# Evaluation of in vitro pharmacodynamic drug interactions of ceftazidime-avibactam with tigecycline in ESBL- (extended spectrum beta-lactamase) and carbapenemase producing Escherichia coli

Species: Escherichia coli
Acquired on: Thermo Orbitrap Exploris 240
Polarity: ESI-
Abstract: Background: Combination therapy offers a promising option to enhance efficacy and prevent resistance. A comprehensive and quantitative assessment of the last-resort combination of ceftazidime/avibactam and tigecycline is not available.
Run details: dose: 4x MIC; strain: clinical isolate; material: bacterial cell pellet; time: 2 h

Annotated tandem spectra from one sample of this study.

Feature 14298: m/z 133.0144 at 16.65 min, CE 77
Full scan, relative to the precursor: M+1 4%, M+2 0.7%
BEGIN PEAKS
[41.0033, 2.96] = C2HO- (C2H4O4 lost),
[43.0191, 13.42] = C2H3O- (C2H2O4 lost),
[51.0800, 2.06],
[58.0900, 2.05],
[71.0140, 56.74] = C3H3O2- (CH2O3 lost),
[72.9931, 14.69] = C2HO3- (C2H4O2 lost),
[89.0249, 7.41] = C3H5O3- (CO2 lost),
[115.0040, 100.00] = C4H3O4- (H2O lost),
[133.0144, 38.77] = C4H5O5- (precursor)
END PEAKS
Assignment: Putatively Malic acid (C4H6O5, [M-H]-): O=C(O)CC(O)C(=O)O

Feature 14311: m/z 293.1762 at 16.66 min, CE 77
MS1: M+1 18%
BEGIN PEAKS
[109.1349, 8.01],
[220.1470, 49.07] = C14H20O2-•,
[221.1550, 100.00] = C14H21O2- (C3H4O2 lost),
[236.1057, 64.60] = C13H16O4-•,
[274.8817, 52.88]
END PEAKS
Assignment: Ion formula C17H25O4-; adduct and structure open.

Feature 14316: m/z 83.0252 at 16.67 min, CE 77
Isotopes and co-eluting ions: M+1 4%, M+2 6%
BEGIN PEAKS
[40.0068, 8.86],
[40.0195, 6.03] = C2H2N- (HNCO lost),
[41.0146, 42.29],
[41.9987, 9.42] = CNO- (C2H3N lost),
[68.0020, 6.03] = C2N2O-•,
[83.0253, 100.00] = C3H3N2O- (precursor)
END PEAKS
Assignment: Likely formula C3H4N2O ([M-H]-, ion C3H3N2O-).
Chance of each structure for C3H4N2O [M-H]-: N-cyanoacetamide, CC(=O)NC#N (0.31); something else (0.69)

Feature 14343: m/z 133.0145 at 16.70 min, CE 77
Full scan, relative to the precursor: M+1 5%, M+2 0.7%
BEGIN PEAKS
[41.0034, 3.01] = C2HO- (C2H4O4 lost),
[43.0190, 9.72] = C2H3O- (C2H2O4 lost),
[59.0139, 2.25] = C2H3O2- acetate or sugar cross-ring ion,
[65.0737, 2.05],
[71.0140, 58.94] = C3H3O2- (CH2O3 lost),
[72.9933, 11.98] = C2HO3- (C2H4O2 lost),
[83.0469, 2.28],
[89.0248, 5.78] = C3H5O3- (CO2 lost),
[115.0040, 100.00] = C4H3O4- (H2O lost),
[133.0145, 37.55] = C4H5O5- (precursor)
END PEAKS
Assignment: Neutral formula C4H6O5 ([M-H]-); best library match Malic acid, SMILES O=C(O)CC(O)C(=O)O.

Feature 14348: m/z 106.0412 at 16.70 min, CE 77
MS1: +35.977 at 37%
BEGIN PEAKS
[41.0146, 29.25],
[64.0193, 7.10] = C4H2N- (CH2N2 lost),
[65.0147, 12.72] = C3HN2- (C2H3N lost),
[106.0413, 100.00] = C5H4N3- (precursor)
END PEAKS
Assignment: Ion formula C5H4N3-; adduct and structure open.

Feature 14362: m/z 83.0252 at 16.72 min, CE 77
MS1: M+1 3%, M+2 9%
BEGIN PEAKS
[40.0068, 6.13],
[40.0191, 4.56] = C2H2N- (HNCO lost),
[41.0146, 34.42],
[41.9986, 8.01] = CNO- (C2H3N lost),
[68.0016, 6.38] = C2N2O-•,
[83.0252, 100.00] = C3H3N2O- (precursor)
END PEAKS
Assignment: Likely formula C3H4N2O ([M-H]-, ion C3H3N2O-).
Chance of each structure for C3H4N2O [M-H]-: N-cyanoacetamide, CC(=O)NC#N (0.43); something else (0.57)

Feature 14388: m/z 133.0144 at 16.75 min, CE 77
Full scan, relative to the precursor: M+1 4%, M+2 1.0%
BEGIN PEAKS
[41.0034, 5.75] = C2HO- (C2H4O4 lost),
[43.0191, 6.37] = C2H3O- (C2H2O4 lost),
[71.0139, 56.98] = C3H3O2- (CH2O3 lost),
[72.9933, 17.26] = C2HO3- (C2H4O2 lost),
[89.0248, 8.21] = C3H5O3- (CO2 lost),
[115.0039, 100.00] = C4H3O4- (H2O lost),
[133.0145, 40.04] = C4H5O5- (precursor)
END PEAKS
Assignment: Putatively Malic acid (C4H6O5, [M-H]-): O=C(O)CC(O)C(=O)O

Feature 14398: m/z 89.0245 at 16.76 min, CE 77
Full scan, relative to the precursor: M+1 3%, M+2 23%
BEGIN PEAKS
[41.0034, 9.25] = C2HO- (CH4O2 lost),
[43.0190, 31.25] = C2H3O- (CH2O2 lost),
[58.0387, 7.28],
[59.0138, 7.62] = C2H3O2- (CH2O lost),
[89.0246, 100.00] = C3H5O3- (precursor)
END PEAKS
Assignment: Ion formula C3H5O3-; adduct and structure open.

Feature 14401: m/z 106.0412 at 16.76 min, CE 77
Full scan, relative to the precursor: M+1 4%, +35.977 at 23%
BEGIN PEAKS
[41.0146, 67.38],
[63.0071, 10.85],
[65.0146, 22.08] = C3HN2- (C2H3N lost),
[106.0413, 100.00] = C5H4N3- (precursor)
END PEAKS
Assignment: Ion formula C5H4N3-; adduct and structure open.

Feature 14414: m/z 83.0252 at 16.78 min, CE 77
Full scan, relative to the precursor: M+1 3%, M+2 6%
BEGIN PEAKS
[40.0068, 4.05],
[40.0192, 4.84] = C2H2N- (HNCO lost),
[41.0146, 28.27],
[41.9986, 8.03] = CNO- (C2H3N lost),
[58.9865, 2.82],
[65.0774, 2.83],
[68.0018, 4.82] = C2N2O-•,
[83.0253, 100.00] = C3H3N2O- (precursor)
END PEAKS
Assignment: Likely formula C3H4N2O ([M-H]-, ion C3H3N2O-).
Chance of each structure for C3H4N2O [M-H]-: N-cyanoacetamide, CC(=O)NC#N (0.31); something else (0.69)

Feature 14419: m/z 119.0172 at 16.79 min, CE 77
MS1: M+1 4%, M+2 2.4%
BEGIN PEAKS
[48.0735, 4.27],
[59.9676, 10.50],
[60.9754, 17.33] = CHOS- (C3H6O lost),
[76.9702, 64.50] = CHO2S- (C3H6 lost),
[101.0068, 11.24] = C4H5OS- (H2O lost),
[119.0172, 100.00] = C4H7O2S- (precursor)
END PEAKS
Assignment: Ion formula probably C4H7O2S-.

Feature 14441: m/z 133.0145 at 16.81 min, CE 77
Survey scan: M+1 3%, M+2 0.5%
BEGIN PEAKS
[41.0034, 4.83] = C2HO- (C2H4O4 lost),
[43.0191, 11.88] = C2H3O- (C2H2O4 lost),
[71.0140, 59.08] = C3H3O2- (CH2O3 lost),
[72.0620, 2.20],
[72.9933, 14.43] = C2HO3- (C2H4O2 lost),
[89.0247, 5.84] = C3H5O3- (CO2 lost),
[115.0039, 100.00] = C4H3O4- (H2O lost),
[133.0147, 36.57] = C4H5O5- (precursor)
END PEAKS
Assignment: [M-H]-, C4H6O5, O=C(O)CC(O)C(=O)O, Malic acid [level 2]

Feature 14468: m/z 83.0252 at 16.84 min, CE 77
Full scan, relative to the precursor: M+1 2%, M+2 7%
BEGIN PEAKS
[40.0068, 6.39],
[40.0193, 4.47] = C2H2N- (HNCO lost),
[41.0146, 33.64],
[41.9985, 8.06] = CNO- (C2H3N lost),
[51.0286, 3.73],
[68.0017, 5.88] = C2N2O-•,
[83.0253, 100.00] = C3H3N2O- (precursor)
END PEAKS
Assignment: Likely formula C3H4N2O ([M-H]-, ion C3H3N2O-).
Chance of each structure for C3H4N2O [M-H]-: N-cyanoacetamide, CC(=O)NC#N (0.31); something else (0.69)

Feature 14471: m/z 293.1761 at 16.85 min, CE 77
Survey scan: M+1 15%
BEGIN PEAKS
[150.0614, 8.91],
[220.1473, 41.97] = C14H20O2-•,
[221.1550, 100.00] = C14H21O2- (C3H4O2 lost),
[236.1063, 45.68] = C13H16O4-•,
[274.8805, 46.68]
END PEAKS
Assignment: Ion formula C17H25O4-; adduct and structure open.
Chance of each structure for C17H26O4 [M-H]-: Embelin, CCCCCCCC=CCCc1c(O)c(O)cc(O)c1O (0.40); something else (0.60)

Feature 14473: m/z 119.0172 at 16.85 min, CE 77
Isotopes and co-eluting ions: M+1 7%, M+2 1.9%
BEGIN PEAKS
[59.9676, 6.33],
[60.9754, 15.39] = CHOS- (C3H6O lost),
[76.9701, 60.69] = CHO2S- (C3H6 lost),
[100.9234, 4.15],
[101.0067, 10.06] = C4H5OS- (H2O lost),
[106.0608, 3.98],
[115.1365, 4.17],
[119.0171, 100.00] = C4H7O2S- (precursor)
END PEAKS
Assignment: Ion formula probably C4H7O2S-.

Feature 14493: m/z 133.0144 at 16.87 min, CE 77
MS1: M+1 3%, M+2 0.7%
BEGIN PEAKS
[41.0034, 3.90] = C2HO- (C2H4O4 lost),
[43.0190, 9.83] = C2H3O- (C2H2O4 lost),
[59.0139, 2.00] = C2H3O2- acetate or sugar cross-ring ion,
[71.0139, 51.42] = C3H3O2- (CH2O3 lost),
[72.9934, 11.81] = C2HO3- (C2H4O2 lost),
[89.0246, 6.95] = C3H5O3- (CO2 lost),
[104.0856, 1.70],
[113.1078, 2.25],
[115.0039, 100.00] = C4H3O4- (H2O lost),
[115.9212, 1.97],
[133.0144, 50.24] = C4H5O5- (precursor)
END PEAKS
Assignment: C4H6O5, seen as [M-H]-. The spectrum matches Malic acid, C(=O)(O)CC(O)C(=O)O (MSI level 2).

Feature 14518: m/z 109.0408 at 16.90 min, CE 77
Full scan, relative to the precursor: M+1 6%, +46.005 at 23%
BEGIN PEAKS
[50.0037, 31.13] = C3N- (C2H5NO lost),
[58.0302, 25.83],
[67.0303, 98.29] = C3H3N2- (C2H2O lost),
[109.0411, 100.00] = C5H5N2O- (precursor)
END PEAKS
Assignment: Ion formula C5H5N2O-; adduct and structure open.

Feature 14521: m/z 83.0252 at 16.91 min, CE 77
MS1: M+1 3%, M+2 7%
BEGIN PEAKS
[40.0068, 17.55],
[41.0146, 46.09],
[41.9987, 6.69] = CNO- (C2H3N lost),
[62.9292, 4.10],
[68.0018, 8.76] = C2N2O-•,
[83.0253, 100.00] = C3H3N2O- (precursor)
END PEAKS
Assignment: Likely formula C3H4N2O ([M-H]-, ion C3H3N2O-).
Chance of each structure for C3H4N2O [M-H]-: N-cyanoacetamide, CC(=O)NC#N (0.43); something else (0.57)

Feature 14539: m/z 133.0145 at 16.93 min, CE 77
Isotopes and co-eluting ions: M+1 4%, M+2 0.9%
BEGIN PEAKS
[41.0033, 4.10] = C2HO- (C2H4O4 lost),
[43.0190, 14.40] = C2H3O- (C2H2O4 lost),
[53.0743, 2.62],
[71.0140, 66.36] = C3H3O2- (CH2O3 lost),
[72.9931, 15.81] = C2HO3- (C2H4O2 lost),
[89.0249, 9.82] = C3H5O3- (CO2 lost),
[115.0040, 100.00] = C4H3O4- (H2O lost),
[115.0392, 2.88],
[133.0144, 47.02] = C4H5O5- (precursor)
END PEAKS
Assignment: C4H6O5, seen as [M-H]-. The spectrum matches Malic acid, O=C(O)CC(O)C(=O)O (MSI level 2). A positional isomer or stereoisomer could give the same spectrum.

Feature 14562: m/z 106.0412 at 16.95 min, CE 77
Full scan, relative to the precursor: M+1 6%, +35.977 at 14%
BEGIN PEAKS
[41.0146, 55.62],
[64.0196, 12.24] = C4H2N- (CH2N2 lost),
[65.0147, 19.31] = C3HN2- (C2H3N lost),
[99.0265, 5.00],
[106.0413, 100.00] = C5H4N3- (precursor)
END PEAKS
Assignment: Ion formula C5H4N3-; adduct and structure open.

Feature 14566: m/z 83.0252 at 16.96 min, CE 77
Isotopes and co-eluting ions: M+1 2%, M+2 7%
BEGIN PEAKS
[40.0067, 5.43],
[41.0146, 39.58],
[41.9987, 6.98] = CNO- (C2H3N lost),
[56.0428, 3.84],
[68.0019, 8.41] = C2N2O-•,
[83.0253, 100.00] = C3H3N2O- (precursor)
END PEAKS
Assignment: Likely formula C3H4N2O ([M-H]-, ion C3H3N2O-).
Chance of each structure for C3H4N2O [M-H]-: N-cyanoacetamide, CC(=O)NC#N (0.43); something else (0.57)

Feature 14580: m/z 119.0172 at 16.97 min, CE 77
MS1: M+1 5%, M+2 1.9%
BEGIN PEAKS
[59.9674, 9.77],
[60.9753, 15.23] = CHOS- (C3H6O lost),
[63.0651, 5.41],
[76.9702, 70.07] = CHO2S- (C3H6 lost),
[94.9810, 7.39],
[101.0070, 7.32] = C4H5OS- (H2O lost),
[119.0171, 100.00] = C4H7O2S- (precursor)
END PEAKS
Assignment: Ion formula probably C4H7O2S-. Class: Sulfonyls.

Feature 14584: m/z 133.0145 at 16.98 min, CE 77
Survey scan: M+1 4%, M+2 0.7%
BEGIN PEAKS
[41.0033, 4.68] = C2HO- (C2H4O4 lost),
[42.9322, 2.47],
[43.0190, 13.48] = C2H3O- (C2H2O4 lost),
[71.0140, 65.77] = C3H3O2- (CH2O3 lost),
[72.9933, 22.07] = C2HO3- (C2H4O2 lost),
[89.0248, 8.49] = C3H5O3- (CO2 lost),
[95.1183, 2.79],
[115.0039, 100.00] = C4H3O4- (H2O lost),
[127.1560, 2.61],
[133.0146, 39.72] = C4H5O5- (precursor)
END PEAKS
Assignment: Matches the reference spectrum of Malic acid. Formula C4H6O5, ion [M-H]-, structure O=C(O)CC(O)C(=O)O. Stereochemistry is not determined.

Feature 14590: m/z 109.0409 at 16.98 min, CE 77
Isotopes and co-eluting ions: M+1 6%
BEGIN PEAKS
[50.0042, 21.88] = C3N- (C2H5NO lost),
[58.0299, 22.88],
[67.0301, 100.00] = C3H3N2- (C2H2O lost),
[102.1254, 20.86],
[109.0412, 60.25] = C5H5N2O- (precursor)
END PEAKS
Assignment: Ion formula C5H5N2O-; adduct and structure open.

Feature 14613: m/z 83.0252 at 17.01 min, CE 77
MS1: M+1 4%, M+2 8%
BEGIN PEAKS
[40.0068, 7.15],
[40.0193, 4.91] = C2H2N- (HNCO lost),
[41.0146, 43.90],
[41.9987, 11.90] = CNO- (C2H3N lost),
[68.0019, 6.68] = C2N2O-•,
[83.0253, 100.00] = C3H3N2O- (precursor)
END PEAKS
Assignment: Likely formula C3H4N2O ([M-H]-, ion C3H3N2O-).
Chance of each structure for C3H4N2O [M-H]-: N-cyanoacetamide, CC(=O)NC#N (0.43); something else (0.57)
